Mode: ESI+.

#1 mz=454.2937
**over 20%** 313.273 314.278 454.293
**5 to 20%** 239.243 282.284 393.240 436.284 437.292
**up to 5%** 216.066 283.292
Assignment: [M+H]+ of LPE 16:0, C21H44NO7P (rule-based lipid annotation). tR 4.3 min.
Peaks:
  313.273 C19H37O3+
  393.240 C19H38O6P+ loss of C2H7NO
  436.284 C21H43NO6P+ loss of H2O
  454.293 precursor

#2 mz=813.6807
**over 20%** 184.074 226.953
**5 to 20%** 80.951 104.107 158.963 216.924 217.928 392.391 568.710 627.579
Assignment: [M+H]+ of SM 42:2;O2, C47H93N2O6P (rule-based lipid annotation). tR 7.4 min.
Peaks:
  104.107 C5H14NO+
  627.579 C39H80O3P+

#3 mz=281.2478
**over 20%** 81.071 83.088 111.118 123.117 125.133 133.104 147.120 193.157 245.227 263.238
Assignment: The ion is C18H33O2+. tR 5.3 min.
Peaks:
  81.071 C6H9+
  111.118 C8H15+
  123.117 C9H15+
  125.133 C9H17+
  193.157 C13H21O+ loss of C5H12O
  245.227 C18H29+ loss of 2 H2O
  263.238 C18H31O+ loss of H2O

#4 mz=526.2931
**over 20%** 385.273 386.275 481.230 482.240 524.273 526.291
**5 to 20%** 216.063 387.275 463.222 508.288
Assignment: [M+H]+ of LPE 22:6, C27H44NO7P (rule-based lipid annotation). tR 4.2 min.
Peaks:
  385.273 C25H37O3+
  463.222 C25H36O6P+ loss of C2H9NO
  481.230 C25H38O7P+ loss of C2H7N
  526.291 precursor

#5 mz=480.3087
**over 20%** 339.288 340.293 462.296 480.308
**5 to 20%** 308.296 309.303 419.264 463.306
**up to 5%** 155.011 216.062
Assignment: LPE 18:1, C23H46NO7P, [M+H]+; lysophosphatidylethanolamine by its class-specific fragments. tR 4.4 min.
Peaks:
  308.296 C20H38NO+
  339.288 C21H39O3+
  462.296 C23H45NO6P+ loss of H2O
  480.308 precursor

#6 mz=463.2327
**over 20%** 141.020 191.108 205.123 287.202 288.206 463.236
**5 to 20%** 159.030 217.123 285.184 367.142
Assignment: The ion is C25H35O8+. tR 3.8 min.
Peaks:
  191.108 C12H15O2+
  205.123 C13H17O2+
  217.123 C14H17O2+
  285.184 C19H25O2+
  287.202 C19H27O2+
  463.236 precursor

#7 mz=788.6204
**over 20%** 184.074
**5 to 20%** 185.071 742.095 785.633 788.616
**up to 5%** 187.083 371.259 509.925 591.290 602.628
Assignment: phosphatidylcholine; PC 36:1; C44H86NO8P; [M+H]+. tR 5.1 min.

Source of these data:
Organism or sample type: Homo sapiens
Mass spectrometer: maXis
Project: DrugMetabolism
Tags: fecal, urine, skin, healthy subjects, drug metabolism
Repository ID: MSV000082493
